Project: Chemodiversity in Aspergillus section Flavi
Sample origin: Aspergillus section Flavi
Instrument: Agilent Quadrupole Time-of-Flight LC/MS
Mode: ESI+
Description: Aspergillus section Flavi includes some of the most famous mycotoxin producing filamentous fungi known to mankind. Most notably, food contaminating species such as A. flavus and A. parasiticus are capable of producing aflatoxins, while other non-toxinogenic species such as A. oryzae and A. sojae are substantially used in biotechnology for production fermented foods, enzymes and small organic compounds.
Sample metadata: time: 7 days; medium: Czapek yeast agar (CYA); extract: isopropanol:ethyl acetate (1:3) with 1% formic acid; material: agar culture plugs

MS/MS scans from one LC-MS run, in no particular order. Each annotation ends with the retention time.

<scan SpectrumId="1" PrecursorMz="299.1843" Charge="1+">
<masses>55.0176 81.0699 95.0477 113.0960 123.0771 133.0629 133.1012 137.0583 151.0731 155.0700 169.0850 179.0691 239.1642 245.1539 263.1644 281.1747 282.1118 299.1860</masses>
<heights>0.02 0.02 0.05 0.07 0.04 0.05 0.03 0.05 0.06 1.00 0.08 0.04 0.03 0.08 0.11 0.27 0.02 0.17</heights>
<label>"" "" "" "C7H13O+ loss of C9H14O4" "" "" "" "" "" "C8H11O3+ loss of C8H16O2" "C9H13O3+ loss of C7H14O2" "" "" "C16H21O2+ loss of 3 H2O" "C16H23O3+ loss of 2 H2O" "C16H25O4+ loss of H2O" "" "C16H27O5+ precursor"</label>
</scan>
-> Ion C16H27O5+, likely [M+H]+ of C16H26O5; structure open. Confidence 0.80. Retention time: 8.2 min.
Candidates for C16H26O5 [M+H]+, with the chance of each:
- Artemether, COC1OC2OC3(C)CCC4C(C)CCC(C1C)C24OO3 (18%)
- Desacetyl-octanoylacetomycin, CCCCCCCC(=O)OC1OC(=O)C(C)(C(C)=O)C1C (15%)
- CCCCCCC(O)C1CC(O)C2=C(O1)C(O)CCC2=O (4%)
- none of these (63%)

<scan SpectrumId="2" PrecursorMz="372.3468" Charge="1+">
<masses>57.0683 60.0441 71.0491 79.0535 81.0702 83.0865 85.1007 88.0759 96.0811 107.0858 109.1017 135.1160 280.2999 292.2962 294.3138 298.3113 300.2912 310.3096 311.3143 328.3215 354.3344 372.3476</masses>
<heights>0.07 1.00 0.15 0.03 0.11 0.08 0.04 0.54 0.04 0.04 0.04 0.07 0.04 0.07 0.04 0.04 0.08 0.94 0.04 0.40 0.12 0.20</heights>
<label>"" "C2H6NO+" "C4H7O+" "" "C6H9+" "" "C6H13+" "C4H10NO+" "" "" "" "C10H15+" "C19H38N+ loss of C3H8O3" "" "" "C19H40NO+ loss of C3H6O2" "" "C20H40NO+ loss of C2H6O2" "" "C20H42NO2+ loss of C2H4O" "C22H44NO2+ loss of H2O" "C22H46NO3+ precursor"</label>
</scan>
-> Tentative composition C22H46NO3+. Confidence 0.75. Retention time: 10.9 min.

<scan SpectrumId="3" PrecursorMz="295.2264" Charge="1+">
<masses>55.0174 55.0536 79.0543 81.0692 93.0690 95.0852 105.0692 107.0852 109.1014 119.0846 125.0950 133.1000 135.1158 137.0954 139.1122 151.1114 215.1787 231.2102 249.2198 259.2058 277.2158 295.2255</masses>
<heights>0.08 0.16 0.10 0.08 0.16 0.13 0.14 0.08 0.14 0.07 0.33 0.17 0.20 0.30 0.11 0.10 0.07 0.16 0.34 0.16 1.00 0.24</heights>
<label>"C3H3O+" "C4H7+" "C6H7+" "C6H9+" "C7H9+" "C7H11+" "C8H9+ loss of C10H22O3" "C8H11+ loss of C10H20O3" "C8H13+ loss of C10H18O3" "C9H11+ loss of C9H20O3" "C8H13O+ loss of C10H18O2" "C10H13+ loss of C8H18O3" "C10H15+ loss of C8H16O3" "C9H13O+ loss of C9H18O2" "C9H15O+ loss of C9H16O2" "C10H15O+ loss of C8H16O2" "C16H23+ loss of C2H8O3" "C17H27+ loss of CH2O2 + H2O" "C17H29O+ loss of CH2O2" "C18H27O+ loss of 2 H2O" "C18H29O2+ loss of H2O" "C18H31O3+ precursor"</label>
</scan>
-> Ion C18H31O3+, likely [M+H]+ of C18H30O3; structure open. Confidence 0.97. Retention time: 9.0 min.

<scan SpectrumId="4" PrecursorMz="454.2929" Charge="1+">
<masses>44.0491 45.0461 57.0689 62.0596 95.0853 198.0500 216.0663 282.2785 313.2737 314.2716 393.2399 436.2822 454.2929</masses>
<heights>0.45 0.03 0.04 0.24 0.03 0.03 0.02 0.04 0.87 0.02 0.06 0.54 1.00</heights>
<label>"C2H6N+" "" "C4H9+" "C2H8NO+" "" "" "" "C18H36NO+ loss of C3H9O6P" "C19H37O3+ loss of C2H8NO4P" "" "C19H38O6P+ loss of C2H7NO" "C21H43NO6P+ loss of H2O" "C21H45NO7P+ precursor"</label>
</scan>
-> Fragments are those of a lysophosphatidylethanolamine. Mass fits LPE 16:0, C21H44NO7P, as [M+H]+. Retention time: 10.6 min.

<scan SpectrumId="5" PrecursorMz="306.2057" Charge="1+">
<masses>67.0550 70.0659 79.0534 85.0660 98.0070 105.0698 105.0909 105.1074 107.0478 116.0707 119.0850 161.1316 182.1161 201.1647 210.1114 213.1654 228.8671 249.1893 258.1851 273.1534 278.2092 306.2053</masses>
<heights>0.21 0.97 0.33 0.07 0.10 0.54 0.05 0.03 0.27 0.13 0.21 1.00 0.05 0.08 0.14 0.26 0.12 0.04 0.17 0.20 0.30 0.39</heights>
<label>"C5H7+" "C4H8N+" "C6H7+" "" "" "C8H9+" "C5H13O2+" "" "" "C5H10NO2+ loss of C13H18O" "C9H11+ loss of C9H17NO3" "C12H17+ loss of C6H11NO3" "C10H16NO2+ loss of C8H12O" "" "C11H16NO3+ loss of C7H12" "" "" "" "C17H24NO+ loss of CH4O2" "" "C17H28NO2+ loss of CO" "C18H28NO3+ precursor"</label>
</scan>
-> Ion formula C18H28NO3+; adduct and structure open. May be an in-source fragment. Confidence 0.98. Retention time: 8.0 min.

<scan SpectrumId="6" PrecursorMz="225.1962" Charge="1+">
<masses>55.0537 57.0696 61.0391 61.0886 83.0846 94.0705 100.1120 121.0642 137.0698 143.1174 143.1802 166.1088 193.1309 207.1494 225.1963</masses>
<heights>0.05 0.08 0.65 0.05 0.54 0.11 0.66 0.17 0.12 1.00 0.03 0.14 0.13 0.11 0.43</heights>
<label>"C4H7+ loss of C9H18N2O" "" "" "" "C6H11+ loss of C7H14N2O" "" "C6H14N+ loss of C7H11NO" "" "" "C7H15N2O+ loss of C6H10" "" "" "" "" "C13H25N2O+ precursor"</label>
</scan>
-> Level 3: C13H24N2O | [M+H]+ | Dicyclohexylurea or isomer | O=C(NC1CCCCC1)NC1CCCCC1. Retention time: 8.4 min.

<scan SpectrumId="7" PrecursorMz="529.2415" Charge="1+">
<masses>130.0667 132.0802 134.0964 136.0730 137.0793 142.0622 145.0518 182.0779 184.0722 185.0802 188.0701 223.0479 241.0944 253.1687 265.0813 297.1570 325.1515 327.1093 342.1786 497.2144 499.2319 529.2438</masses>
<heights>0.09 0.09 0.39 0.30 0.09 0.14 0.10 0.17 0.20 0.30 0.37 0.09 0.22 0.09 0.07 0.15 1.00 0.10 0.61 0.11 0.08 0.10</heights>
<label>"" "C9H10N+" "C9H12N+" "C6H11NNaO+" "" "C8H9NNa+" "" "C7H13NNaO3+" "" "" "C11H10NO2+" "C11H8N2NaO2+" "C12H14N2NaO2+" "C17H21N2+" "" "C16H22N2NaO2+" "" "" "" "C27H30N4NaO4+ loss of CH4O" "C27H32N4NaO4+ loss of CH2O" "C28H34N4NaO5+ precursor"</label>
</scan>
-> Ion C28H34N4NaO5+, likely [M+Na]+ of C28H34N4O5; structure open. Confidence 0.95. Retention time: 8.2 min.

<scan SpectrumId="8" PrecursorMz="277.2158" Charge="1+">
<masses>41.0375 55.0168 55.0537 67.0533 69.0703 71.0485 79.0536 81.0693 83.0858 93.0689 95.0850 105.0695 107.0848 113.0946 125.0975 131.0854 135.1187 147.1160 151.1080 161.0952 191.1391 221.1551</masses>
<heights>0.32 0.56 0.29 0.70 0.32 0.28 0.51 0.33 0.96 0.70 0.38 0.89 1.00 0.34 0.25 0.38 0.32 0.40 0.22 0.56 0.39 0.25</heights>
<label>"" "C3H3O+" "C4H7+" "C5H7+" "C5H9+" "C4H7O+" "C6H7+ loss of C12H22O2" "C6H9+ loss of C12H20O2" "C6H11+ loss of C12H18O2" "C7H9+ loss of C11H20O2" "C7H11+ loss of C11H18O2" "C8H9+ loss of C10H20O2" "C8H11+ loss of C10H18O2" "" "" "C10H11+ loss of C8H18O2" "" "C11H15+ loss of C7H14O2" "" "C11H13O+ loss of C7H16O" "" ""</label>
</scan>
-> Ion formula C18H29O2+; adduct and structure open. Confidence 1.00. Retention time: 9.0 min.

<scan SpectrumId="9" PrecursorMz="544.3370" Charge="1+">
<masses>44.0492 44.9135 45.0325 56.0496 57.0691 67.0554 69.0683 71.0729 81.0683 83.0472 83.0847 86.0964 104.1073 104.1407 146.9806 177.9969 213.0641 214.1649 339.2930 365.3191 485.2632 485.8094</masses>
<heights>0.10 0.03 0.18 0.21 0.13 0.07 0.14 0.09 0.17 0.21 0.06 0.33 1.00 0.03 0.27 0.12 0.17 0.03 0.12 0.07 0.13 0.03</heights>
<label>"C2H6N+" "" "C2H5O+" "C3H6N+" "C4H9+" "" "" "" "" "C3H8NaO+" "C6H11+" "C5H12N+" "C5H14NO+" "" "C2H5NaO4P+" "" "C8H15NaO3P+" "" "C24H37N+•" "" "C23H43NaO7P+ loss of C3H9N" ""</label>
</scan>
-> [M+Na]+ of LPC 18:1, C26H52NO7P. Confidence 0.93. Retention time: 11.0 min.

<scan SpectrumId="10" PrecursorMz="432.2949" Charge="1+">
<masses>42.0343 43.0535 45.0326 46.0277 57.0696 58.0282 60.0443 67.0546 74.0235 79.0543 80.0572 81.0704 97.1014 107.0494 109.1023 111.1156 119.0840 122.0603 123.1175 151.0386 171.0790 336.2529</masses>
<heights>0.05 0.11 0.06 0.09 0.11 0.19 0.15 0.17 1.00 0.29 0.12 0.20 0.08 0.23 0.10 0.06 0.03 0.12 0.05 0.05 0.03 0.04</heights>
<label>"C2H4N+" "C3H7+" "C2H5O+" "CH4NO+" "C4H9+" "C2H4NO+" "C2H6NO+" "C5H7+" "C2H4NO2+" "C6H7+" "" "C6H9+" "C7H13+" "C7H7O+" "" "C8H15+" "" "C7H8NO+" "C9H15+" "C8H7O3+" "" ""</label>
</scan>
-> Ion C22H42NO7+, likely [M+H]+ of C22H41NO7; structure open. Confidence 0.92. Retention time: 8.0 min.
Candidates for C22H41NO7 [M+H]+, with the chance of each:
- Sphingofungin C, CCCCCCC(O)CCCCCCC=CC(OC(C)=O)C(O)C(O)C(N)C(=O)O (18%)
- 4-acetyloxy-2-amino-3,5,14-trihydroxyicos-6-enoic acid, CCCCCCC(O)CCCCCCC=CC(O)C(OC(C)=O)C(O)C(N)C(=O)O (6%)
- none of these (76%)

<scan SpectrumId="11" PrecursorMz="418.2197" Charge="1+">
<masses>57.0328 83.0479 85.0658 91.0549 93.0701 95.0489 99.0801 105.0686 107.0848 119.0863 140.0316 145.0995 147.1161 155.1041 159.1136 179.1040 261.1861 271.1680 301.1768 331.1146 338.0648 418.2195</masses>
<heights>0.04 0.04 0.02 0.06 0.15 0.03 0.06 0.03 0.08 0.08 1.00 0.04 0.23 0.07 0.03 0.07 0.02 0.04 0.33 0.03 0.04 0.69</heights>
<label>"C3H5O+" "" "" "C7H7+" "C7H9+" "" "C6H11O+" "" "C8H11+" "" "C4H7NNaO3+" "" "C11H15+" "C7H16NaO2+" "" "C9H16NaO2+" "" "C18H23O2+ loss of C3H10NNaO4" "C17H26NaO3+ loss of C4H7NO3" "" "" "C21H33NNaO6+ precursor"</label>
</scan>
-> Ion C21H33NNaO6+, likely [M+Na]+ of C21H33NO6; structure open. Confidence 0.95. Retention time: 7.7 min.

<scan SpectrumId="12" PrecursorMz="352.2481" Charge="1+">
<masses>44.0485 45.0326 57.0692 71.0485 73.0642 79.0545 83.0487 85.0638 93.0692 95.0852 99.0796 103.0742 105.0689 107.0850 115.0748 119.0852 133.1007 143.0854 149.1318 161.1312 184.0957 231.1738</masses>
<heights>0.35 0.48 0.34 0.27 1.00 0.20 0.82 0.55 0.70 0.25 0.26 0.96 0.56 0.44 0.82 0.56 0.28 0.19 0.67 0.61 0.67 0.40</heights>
<label>"C2H6N+" "C2H5O+" "C4H9+" "C4H7O+" "C4H9O+" "C6H7+" "C5H7O+" "C5H9O+" "C7H9+" "C7H11+" "C6H11O+" "C5H11O2+" "C8H9+" "C8H11+" "C6H11O2+" "C9H11+" "C10H13+" "C11H11+" "C11H17+" "C12H17+ loss of C8H17NO4" "C9H14NO3+ loss of C11H20O" "C16H23O+ loss of C4H11NO3"</label>
</scan>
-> Ion formula C20H34NO4+; adduct and structure open. Confidence 0.96. Retention time: 8.2 min.

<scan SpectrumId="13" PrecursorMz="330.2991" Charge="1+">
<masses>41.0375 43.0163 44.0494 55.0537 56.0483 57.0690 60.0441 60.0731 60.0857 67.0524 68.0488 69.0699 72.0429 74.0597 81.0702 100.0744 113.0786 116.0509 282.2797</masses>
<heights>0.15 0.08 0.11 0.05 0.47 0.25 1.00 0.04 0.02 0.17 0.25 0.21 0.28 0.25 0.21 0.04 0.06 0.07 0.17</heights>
<label>"C3H5+" "" "C2H6N+" "C4H7+" "" "C4H9+" "C2H6NO+" "" "" "" "C4H6N+" "C5H9+" "" "C3H8NO+" "C6H9+" "" "" "" "C18H36NO+ loss of CH4O2"</label>
</scan>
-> Ion C19H40NO3+, likely [M+H]+ of C19H39NO3; structure open. Confidence 0.93. Retention time: 9.9 min.

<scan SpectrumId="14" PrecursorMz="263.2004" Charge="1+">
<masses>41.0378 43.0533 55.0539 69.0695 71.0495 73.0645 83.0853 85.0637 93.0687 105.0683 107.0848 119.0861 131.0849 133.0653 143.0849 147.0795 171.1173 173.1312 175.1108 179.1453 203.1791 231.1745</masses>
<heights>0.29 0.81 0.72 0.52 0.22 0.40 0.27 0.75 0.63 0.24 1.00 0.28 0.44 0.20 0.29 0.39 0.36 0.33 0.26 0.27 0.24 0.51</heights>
<label>"C3H5+" "C3H7+" "C4H7+" "C5H9+ loss of C12H18O2" "C4H7O+ loss of C13H20O" "C4H9O+ loss of C13H18O" "C6H11+ loss of C11H16O2" "C5H9O+ loss of C12H18O" "C7H9+ loss of C10H18O2" "" "C8H11+ loss of C9H16O2" "C9H11+ loss of C8H16O2" "C10H11+ loss of C7H16O2" "C9H9O+ loss of C8H18O" "C11H11+ loss of C6H16O2" "C10H11O+ loss of C7H16O" "" "C13H17+ loss of C4H10O2" "C12H15O+ loss of C5H12O" "" "C15H23+ loss of C2H4O2" "C16H23O+ loss of CH4O"</label>
</scan>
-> Ion formula C17H27O2+; adduct and structure open. May be an in-source fragment. Confidence 0.99. Retention time: 8.0 min.

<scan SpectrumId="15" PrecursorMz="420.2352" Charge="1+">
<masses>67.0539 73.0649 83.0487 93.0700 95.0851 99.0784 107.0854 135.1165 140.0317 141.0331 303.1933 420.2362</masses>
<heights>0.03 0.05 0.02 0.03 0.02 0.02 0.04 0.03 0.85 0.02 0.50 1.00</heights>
<label>"" "C4H9O+" "" "" "" "" "C8H11+" "" "C4H7NNaO3+" "" "" "C21H35NNaO6+ precursor"</label>
</scan>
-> Ion C21H35NNaO6+, likely [M+Na]+ of C21H35NO6; structure open. Confidence 0.97. Retention time: 8.0 min.

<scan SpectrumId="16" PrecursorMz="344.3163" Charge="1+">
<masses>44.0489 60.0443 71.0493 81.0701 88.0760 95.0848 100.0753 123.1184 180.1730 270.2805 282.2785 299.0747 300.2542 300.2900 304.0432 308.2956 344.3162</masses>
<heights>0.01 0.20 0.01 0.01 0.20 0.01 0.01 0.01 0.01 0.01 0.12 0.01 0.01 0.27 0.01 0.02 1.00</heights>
<label>"C2H6N+" "C2H6NO+" "" "" "C4H10NO+" "C7H11+" "C5H10NO+" "" "" "" "C18H36NO+ loss of C2H6O2" "" "" "C18H38NO2+ loss of C2H4O" "" "C20H38NO+ loss of 2 H2O" "C20H42NO3+ precursor"</label>
</scan>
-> Ion formula C20H42NO3+; adduct and structure open. Confidence 0.98. Retention time: 10.1 min.
Candidates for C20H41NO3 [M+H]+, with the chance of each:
- 4-(hydroxymethyl)-2-methyl-6-tetradecyl-1,3-oxazinan-5-ol, CCCCCCCCCCCCCCC1OC(C)NC(CO)C1O (39%)
- none of these (61%)
